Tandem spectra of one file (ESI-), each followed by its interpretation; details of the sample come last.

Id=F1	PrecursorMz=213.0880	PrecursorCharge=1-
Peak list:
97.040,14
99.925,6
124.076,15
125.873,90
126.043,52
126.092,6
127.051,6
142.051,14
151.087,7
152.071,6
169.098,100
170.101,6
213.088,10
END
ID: C9H13N2O4-; most likely C9H14N2O4 as [M-H]-. No structure assigned. Energy setting: 30.
Peak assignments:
213.088 C9H13N2O4- precursor
169.098 C8H13N2O2- (CO2 lost)
152.071 C8H10NO2- (CH3NO2 lost)
151.087 C8H11N2O- (CH2O3 lost)
142.051 C6H8NO3- (C3H5NO lost)
127.051 C5H7N2O2- (C4H6O2 lost)
126.092 C7H12NO- (C2HNO3 lost)
126.043 C5H6N2O2-•
124.076 C7H10NO- (C2H3NO3 lost)
97.040 C4H5N2O-
Structure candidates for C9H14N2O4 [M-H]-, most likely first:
Cairomycin A, CC(C)C1NC(=O)C(CC(=O)O)NC1=O, p=0.36
3-(5-ethyl-3,6-dioxopiperazin-2-yl)propanoic acid, CCC1NC(=O)C(CCC(=O)O)NC1=O, p=0.04
CC1NC(=O)C(CCCC(=O)O)NC1=O (in silico), p=0.03
something else, p=0.57

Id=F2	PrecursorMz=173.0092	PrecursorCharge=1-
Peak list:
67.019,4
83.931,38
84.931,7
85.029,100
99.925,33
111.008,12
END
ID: C6H5O6-; most likely C6H6O6 as [M-H]-. No structure assigned. Energy setting: 50.
Peak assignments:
111.008 C5H3O3- (CH2O3 lost)
85.029 C4H5O2- (C2O4 lost)
67.019 C4H3O-
Structure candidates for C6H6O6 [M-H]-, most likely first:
Aconitic acid, O=C(O)C=C(CC(=O)O)C(=O)O, p=0.38
3,4-dihydroxyhexa-2,4-dienedioic acid, O=C(O)C=C(O)C(O)=CC(=O)O, p=0.09
something else, p=0.53

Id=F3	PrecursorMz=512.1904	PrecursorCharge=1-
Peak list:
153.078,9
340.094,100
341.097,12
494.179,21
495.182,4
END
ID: C23H26N7O7-; most likely C23H27N7O7 as [M-H]-. No structure assigned. Likely class: Polypeptides. Energy setting: 25.
Peak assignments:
494.179 C23H24N7O6- (H2O lost)
340.094 C17H14N3O5-
153.078 C6H9N4O-
Structure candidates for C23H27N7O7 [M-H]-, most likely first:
NC(Cc1cnc[nH]1)C(=O)NC(CC(=O)O)C(=O)NCC(=O)NC(Cc1c[nH]c2ccccc12)C(=O)O (in silico), p=0.10
NC(Cc1cnc[nH]1)C(=O)NC(CC(=O)O)C(=O)NC(Cc1c[nH]c2ccccc12)C(=O)NCC(=O)O (in silico), p=0.08
something else, p=0.82

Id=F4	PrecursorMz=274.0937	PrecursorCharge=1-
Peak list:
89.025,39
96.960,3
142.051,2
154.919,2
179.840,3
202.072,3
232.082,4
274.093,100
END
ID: C11H16NO7-; most likely C11H17NO7 as [M-H]-. No structure assigned. Energy setting: 20.
Peak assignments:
274.093 C11H16NO7- precursor
232.082 C9H14NO6- (C2H2O lost)
202.072 C8H12NO5- (C3H4O2 lost)
142.051 C6H8NO3-
89.025 C3H5O3-
Structure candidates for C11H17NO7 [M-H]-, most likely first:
CC(O)=NC1C2OCC(O2)C(O)C1OC(C)C(=O)O, p=0.43
CC(=O)NC1C2COC(O2)C(O)C1OC(C)C(=O)O, p=0.06
something else, p=0.51

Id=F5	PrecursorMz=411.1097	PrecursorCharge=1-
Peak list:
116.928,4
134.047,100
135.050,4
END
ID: C15H19N6O6S-; most likely C15H20N6O6S as [M-H]-. No structure assigned. Likely class: 5'-deoxyribonucleosides. Energy setting: 50.
Peak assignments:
134.047 C5H4N5-

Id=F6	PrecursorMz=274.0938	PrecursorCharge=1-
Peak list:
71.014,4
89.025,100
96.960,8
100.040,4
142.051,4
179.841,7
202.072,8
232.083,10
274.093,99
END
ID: C11H16NO7-; most likely C11H17NO7 as [M-H]-. No structure assigned. Energy setting: 25.
Peak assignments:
274.093 C11H16NO7- precursor
232.083 C9H14NO6- (C2H2O lost)
202.072 C8H12NO5- (C3H4O2 lost)
142.051 C6H8NO3-
100.040 C4H6NO2-
89.025 C3H5O3-
71.014 C3H3O2-
Structure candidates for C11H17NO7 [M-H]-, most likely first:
CC(O)=NC1C2OCC(O2)C(O)C1OC(C)C(=O)O, p=0.43
CC(=O)NC1C2COC(O2)C(O)C1OC(C)C(=O)O, p=0.06
something else, p=0.51

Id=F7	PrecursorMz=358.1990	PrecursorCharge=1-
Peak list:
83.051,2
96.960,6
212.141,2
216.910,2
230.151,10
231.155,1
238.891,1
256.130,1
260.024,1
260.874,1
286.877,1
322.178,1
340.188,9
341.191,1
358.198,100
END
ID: C16H28N3O6-; most likely C16H29N3O6 as [M-H]-. No structure assigned. Likely class: Carboxylic acids and derivatives. Energy setting: 25.
Peak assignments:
358.198 C16H28N3O6- precursor
340.188 C16H26N3O5- (H2O lost)
322.178 C16H24N3O4- (2 H2O lost)
256.130 C11H18N3O4-
230.151 C10H20N3O3-
212.141 C10H18N3O2-
83.051 C5H7O-

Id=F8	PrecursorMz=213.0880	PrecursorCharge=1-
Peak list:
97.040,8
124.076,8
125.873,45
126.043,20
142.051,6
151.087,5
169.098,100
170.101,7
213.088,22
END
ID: C9H13N2O4-; most likely C9H14N2O4 as [M-H]-. No structure assigned. Energy setting: 25.
Peak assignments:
213.088 C9H13N2O4- precursor
169.098 C8H13N2O2- (CO2 lost)
151.087 C8H11N2O- (CH2O3 lost)
142.051 C6H8NO3- (C3H5NO lost)
126.043 C5H6N2O2-•
124.076 C7H10NO- (C2H3NO3 lost)
97.040 C4H5N2O-
Structure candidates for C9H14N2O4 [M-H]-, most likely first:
Cairomycin A, CC(C)C1NC(=O)C(CC(=O)O)NC1=O, p=0.36
3-(5-ethyl-3,6-dioxopiperazin-2-yl)propanoic acid, CCC1NC(=O)C(CCC(=O)O)NC1=O, p=0.04
CC1NC(=O)C(CCCC(=O)O)NC1=O (in silico), p=0.03
something else, p=0.57

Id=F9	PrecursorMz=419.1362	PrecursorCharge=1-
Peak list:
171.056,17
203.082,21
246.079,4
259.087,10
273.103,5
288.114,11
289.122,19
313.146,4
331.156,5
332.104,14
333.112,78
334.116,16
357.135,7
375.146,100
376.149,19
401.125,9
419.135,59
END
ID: C22H19N4O5-; most likely C22H20N4O5 as [M-H]-. No structure assigned. Energy setting: 20.
Peak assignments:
419.135 C22H19N4O5- precursor
401.125 C22H17N4O4- (H2O lost)
375.146 C21H19N4O3- (CO2 lost)
357.135 C21H17N4O2- (CH2O3 lost)
332.104 C19H14N3O3- (C3H5NO2 lost)
331.156 C20H19N4O- (C2O4 lost)
313.146 C20H17N4-
289.122 C18H15N3O-•
288.114 C18H14N3O-
273.103 C18H13N2O-
259.087 C17H11N2O-
203.082 C11H11N2O2-
171.056 C10H7N2O-

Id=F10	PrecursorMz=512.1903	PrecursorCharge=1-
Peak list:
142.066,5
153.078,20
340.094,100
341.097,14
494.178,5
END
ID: C23H26N7O7-; most likely C23H27N7O7 as [M-H]-. No structure assigned. Likely class: Polypeptides. Energy setting: 30.
Peak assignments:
494.178 C23H24N7O6- (H2O lost)
340.094 C17H14N3O5-
153.078 C6H9N4O-
142.066 C10H8N-
Structure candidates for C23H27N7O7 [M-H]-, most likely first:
NC(Cc1cnc[nH]1)C(=O)NC(CC(=O)O)C(=O)NCC(=O)NC(Cc1c[nH]c2ccccc12)C(=O)O (in silico), p=0.10
NC(Cc1cnc[nH]1)C(=O)NC(CC(=O)O)C(=O)NC(Cc1c[nH]c2ccccc12)C(=O)NCC(=O)O (in silico), p=0.08
something else, p=0.82

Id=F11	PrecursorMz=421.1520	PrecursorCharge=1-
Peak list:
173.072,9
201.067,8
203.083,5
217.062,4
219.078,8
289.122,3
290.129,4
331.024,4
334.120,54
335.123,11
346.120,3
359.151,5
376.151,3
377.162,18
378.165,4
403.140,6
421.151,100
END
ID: Composition C22H21N4O5-; not identified further. Energy setting: 20.
Peak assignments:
421.151 C22H21N4O5- precursor
403.140 C22H19N4O4- (H2O lost)
377.162 C21H21N4O3- (CO2 lost)
359.151 C21H19N4O2- (CH2O3 lost)
346.120 C20H16N3O3- (C2H5NO2 lost)
334.120 C19H16N3O3- (C3H5NO2 lost)
290.129 C18H16N3O-
219.078 C11H11N2O3-
217.062 C11H9N2O3-
203.083 C11H11N2O2-
201.067 C11H9N2O2-
173.072 C10H9N2O-

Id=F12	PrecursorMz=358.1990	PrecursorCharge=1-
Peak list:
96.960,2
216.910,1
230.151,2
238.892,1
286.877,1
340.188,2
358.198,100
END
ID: C16H28N3O6-; most likely C16H29N3O6 as [M-H]-. No structure assigned. Energy setting: 20.
Peak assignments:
358.198 C16H28N3O6- precursor
340.188 C16H26N3O5- (H2O lost)
230.151 C10H20N3O3-

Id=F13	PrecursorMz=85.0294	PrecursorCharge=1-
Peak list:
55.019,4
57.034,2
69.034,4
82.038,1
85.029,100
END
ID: C4H5O2-; most likely C4H6O2 as [M-H]-. No structure assigned. Energy setting: 25.
Peak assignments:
85.029 C4H5O2- precursor
57.034 C3H5O- (CO lost)
55.019 C3H3O- (CH2O lost)
Structure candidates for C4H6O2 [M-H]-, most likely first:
Cyclopropane carboxylic acid, O=C(O)C1CC1, p=0.25
1-ethyl-2,4-dioxabicyclo[1.1.0]butane, CCC12OC1O2, p=0.06
something else, p=0.69

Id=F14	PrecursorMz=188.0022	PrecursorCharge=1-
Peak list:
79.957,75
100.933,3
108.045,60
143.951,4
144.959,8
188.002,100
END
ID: C6H6NO4S-; most likely C6H7NO4S as [M-H]-. No structure assigned. Energy setting: 20.
Peak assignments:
188.002 C6H6NO4S- precursor
144.959 C4HO4S- (C2H5N lost)
108.045 C6H6NO- (SO3 lost)
Structure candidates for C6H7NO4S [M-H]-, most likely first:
(3-aminophenyl) hydrogen sulfate, Nc1cccc(OS(=O)(=O)O)c1, p=0.04
4-aminophenyl hydrogen sulfate, Nc1ccc(OS(=O)(=O)O)cc1, p=0.04
2-Aminophenyl sulfate, Nc1ccccc1OS(=O)(=O)O, p=0.04
something else, p=0.88

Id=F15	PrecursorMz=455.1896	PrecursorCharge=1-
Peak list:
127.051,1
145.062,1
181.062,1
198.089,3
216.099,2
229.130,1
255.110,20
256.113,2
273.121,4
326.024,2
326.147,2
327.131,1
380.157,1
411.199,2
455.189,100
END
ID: C18H27N6O8-; most likely C18H28N6O8 as [M-H]-. No structure assigned. Energy setting: 25.
Peak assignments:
455.189 C18H27N6O8- precursor
411.199 C17H27N6O6- (CO2 lost)
380.157 C16H22N5O6- (C2H5NO2 lost)
327.131 C13H19N4O6-
326.147 C13H20N5O5-
273.121 C10H17N4O5-
255.110 C10H15N4O4-
229.130 C9H17N4O3-
216.099 C8H14N3O4-
198.089 C8H12N3O3-
181.062 C8H9N2O3-
145.062 C5H9N2O3-
127.051 C5H7N2O2-

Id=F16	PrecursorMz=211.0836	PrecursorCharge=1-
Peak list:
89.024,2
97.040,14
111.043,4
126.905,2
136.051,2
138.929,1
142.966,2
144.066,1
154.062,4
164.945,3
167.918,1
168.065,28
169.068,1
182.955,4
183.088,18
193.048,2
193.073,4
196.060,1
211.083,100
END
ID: C8H11N4O3-; most likely C8H12N4O3 as [M-H]-. No structure assigned. Energy setting: 25.
Peak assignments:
211.083 C8H11N4O3- precursor
193.073 C8H9N4O2- (H2O lost)
183.088 C7H11N4O2- (CO lost)
168.065 C6H8N4O2-•
154.062 C6H8N3O2- (C2H3NO lost)
144.066 C6H10NO3- (C2HN3 lost)
136.051 C6H6N3O- (C2H5NO2 lost)
111.043 C4H5N3O-•
97.040 C4H5N2O-
89.024 C3H5O3-
Structure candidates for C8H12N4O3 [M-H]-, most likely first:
CN(C=O)c1c(N)n(C)c(=O)n(C)c1=O, p=0.30
8-hydroxy-1,3,7-trimethyl-8,9-dihydropurine-2,6-dione, CN1c2c(n(C)c(=O)n(C)c2=O)NC1O, p=0.04
something else, p=0.66

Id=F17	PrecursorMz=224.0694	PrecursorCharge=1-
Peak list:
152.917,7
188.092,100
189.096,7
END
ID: C8H15ClNO4-; most likely C8H15NO4 as [M+Cl]-. No structure assigned. Energy setting: 10.
Peak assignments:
188.092 C8H14NO4- (HCl lost)
Structure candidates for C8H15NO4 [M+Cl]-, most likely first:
1,7.alpha.-Diepialexine, OCC1C(O)C(O)C2C(O)CCN12, p=0.12
castanospermine, OC1CN2CCC(O)C2C(O)C1O, p=0.03
something else, p=0.85

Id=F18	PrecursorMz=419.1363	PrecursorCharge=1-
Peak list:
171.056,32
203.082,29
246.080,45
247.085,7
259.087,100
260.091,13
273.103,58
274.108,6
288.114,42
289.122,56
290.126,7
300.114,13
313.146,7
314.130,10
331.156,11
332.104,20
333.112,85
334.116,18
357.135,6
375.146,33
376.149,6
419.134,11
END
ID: C22H19N4O5-; most likely C22H20N4O5 as [M-H]-. No structure assigned. Energy setting: 30.
Peak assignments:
419.134 C22H19N4O5- precursor
375.146 C21H19N4O3- (CO2 lost)
357.135 C21H17N4O2- (CH2O3 lost)
332.104 C19H14N3O3- (C3H5NO2 lost)
331.156 C20H19N4O- (C2O4 lost)
314.130 C20H16N3O-
313.146 C20H17N4-
300.114 C19H14N3O-
289.122 C18H15N3O-•
288.114 C18H14N3O-
273.103 C18H13N2O-
259.087 C17H11N2O-
246.080 C16H10N2O-•
203.082 C11H11N2O2-
171.056 C10H7N2O-

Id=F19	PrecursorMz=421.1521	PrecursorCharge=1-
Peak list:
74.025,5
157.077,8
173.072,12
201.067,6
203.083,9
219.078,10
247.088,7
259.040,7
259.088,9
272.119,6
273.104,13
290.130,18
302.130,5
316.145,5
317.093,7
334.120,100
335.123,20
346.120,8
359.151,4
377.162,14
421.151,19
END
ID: Composition C22H21N4O5-; not identified further. Energy setting: 30.
Peak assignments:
421.151 C22H21N4O5- precursor
377.162 C21H21N4O3- (CO2 lost)
359.151 C21H19N4O2- (CH2O3 lost)
346.120 C20H16N3O3- (C2H5NO2 lost)
334.120 C19H16N3O3- (C3H5NO2 lost)
317.093 C19H13N2O3-
316.145 C20H18N3O-
302.130 C19H16N3O-
290.130 C18H16N3O-
273.104 C18H13N2O-
272.119 C18H14N3-
259.088 C17H11N2O-
247.088 C16H11N2O-
219.078 C11H11N2O3-
203.083 C11H11N2O2-
201.067 C11H9N2O2-
173.072 C10H9N2O-
157.077 C10H9N2-
74.025 C2H4NO2-

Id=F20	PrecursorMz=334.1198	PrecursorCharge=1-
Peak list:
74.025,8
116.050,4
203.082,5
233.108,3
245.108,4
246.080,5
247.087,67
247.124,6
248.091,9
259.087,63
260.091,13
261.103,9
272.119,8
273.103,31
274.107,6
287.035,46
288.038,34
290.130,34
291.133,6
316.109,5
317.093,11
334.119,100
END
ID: C19H16N3O3-; most likely C19H17N3O3 as [M-H]-. No structure assigned. Energy setting: 25.
Peak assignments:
334.119 C19H16N3O3- precursor
317.093 C19H13N2O3- (NH3 lost)
316.109 C19H14N3O2- (H2O lost)
290.130 C18H16N3O- (CO2 lost)
273.103 C18H13N2O- (CH3NO2 lost)
272.119 C18H14N3- (CH2O3 lost)
261.103 C17H13N2O- (C2H3NO2 lost)
259.087 C17H11N2O- (C2H5NO2 lost)
247.124 C17H15N2- (C2HNO3 lost)
247.087 C16H11N2O- (C3H5NO2 lost)
245.108 C17H13N2- (C2H3NO3 lost)
233.108 C16H13N2-
203.082 C11H11N2O2-
116.050 C8H6N-
74.025 C2H4NO2-

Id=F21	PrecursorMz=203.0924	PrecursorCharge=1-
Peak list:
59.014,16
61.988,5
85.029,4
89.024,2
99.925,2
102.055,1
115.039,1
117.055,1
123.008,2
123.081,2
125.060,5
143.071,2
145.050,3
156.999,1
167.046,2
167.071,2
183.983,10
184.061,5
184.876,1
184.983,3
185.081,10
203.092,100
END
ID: Composition C9H15O5-; not identified further. Energy setting: 10.
Peak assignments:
203.092 C9H15O5- precursor
185.081 C9H13O4- (H2O lost)
167.071 C9H11O3- (2 H2O lost)
145.050 C6H9O4- (C3H6O lost)
143.071 C7H11O3- (C2H4O2 lost)
125.060 C7H9O2- (C2H6O3 lost)
123.081 C8H11O- (CH4O4 lost)
117.055 C5H9O3- (C4H6O2 lost)
115.039 C5H7O3- (C4H8O2 lost)
89.024 C3H5O3-
85.029 C4H5O2-
59.014 C2H3O2-

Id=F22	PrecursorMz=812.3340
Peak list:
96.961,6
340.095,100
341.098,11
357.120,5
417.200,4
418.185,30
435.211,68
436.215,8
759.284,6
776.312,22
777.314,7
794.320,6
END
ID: Not annotated. Energy setting: 25.

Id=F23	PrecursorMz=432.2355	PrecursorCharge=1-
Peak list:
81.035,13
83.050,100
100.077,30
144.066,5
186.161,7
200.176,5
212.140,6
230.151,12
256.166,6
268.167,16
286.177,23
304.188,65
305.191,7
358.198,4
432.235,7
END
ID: Tentative composition C19H34N3O8-. Energy setting: 50.
Peak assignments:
432.235 C19H34N3O8- precursor
358.198 C16H28N3O6- (C3H6O2 lost)
304.188 C13H26N3O5-
286.177 C13H24N3O4-
268.167 C13H22N3O3-
256.166 C12H22N3O3-
230.151 C10H20N3O3-
212.140 C10H18N3O2-
200.176 C10H22N3O-
186.161 C9H20N3O-
144.066 C6H10NO3-
100.077 C5H10NO-
83.050 C5H7O-
81.035 C5H5O-

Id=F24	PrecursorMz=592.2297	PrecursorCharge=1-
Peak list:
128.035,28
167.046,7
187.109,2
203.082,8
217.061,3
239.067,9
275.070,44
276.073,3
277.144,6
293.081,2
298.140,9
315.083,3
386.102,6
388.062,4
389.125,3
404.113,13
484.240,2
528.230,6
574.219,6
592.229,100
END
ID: Ion C24H31FN9O8-; neutral C24H32FN9O8, RDBE 13; structure open. Energy setting: 20.
Peak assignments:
592.229 C24H31FN9O8- precursor
574.219 C24H29FN9O7- (H2O lost)
528.230 C23H30N9O6- (CHFO2 lost)
484.240 C22H30N9O4-
239.067 C10H11N2O5-
217.061 C11H9N2O3-
203.082 C11H11N2O2-
187.109 C8H15N2O3-
167.046 C7H7N2O3-
128.035 C5H6NO3-

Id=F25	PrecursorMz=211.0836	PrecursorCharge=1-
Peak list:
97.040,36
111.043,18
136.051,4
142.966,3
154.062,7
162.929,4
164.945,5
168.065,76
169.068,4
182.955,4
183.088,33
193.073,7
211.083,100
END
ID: C8H11N4O3-; most likely C8H12N4O3 as [M-H]-. No structure assigned. Energy setting: 30.
Peak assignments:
211.083 C8H11N4O3- precursor
193.073 C8H9N4O2- (H2O lost)
183.088 C7H11N4O2- (CO lost)
168.065 C6H8N4O2-•
154.062 C6H8N3O2- (C2H3NO lost)
136.051 C6H6N3O- (C2H5NO2 lost)
111.043 C4H5N3O-•
97.040 C4H5N2O-
Structure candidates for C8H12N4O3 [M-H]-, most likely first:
CN(C=O)c1c(N)n(C)c(=O)n(C)c1=O, p=0.30
8-hydroxy-1,3,7-trimethyl-8,9-dihydropurine-2,6-dione, CN1c2c(n(C)c(=O)n(C)c2=O)NC1O, p=0.04
something else, p=0.66

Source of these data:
Source given for the study: Homo sapiens
Dataset: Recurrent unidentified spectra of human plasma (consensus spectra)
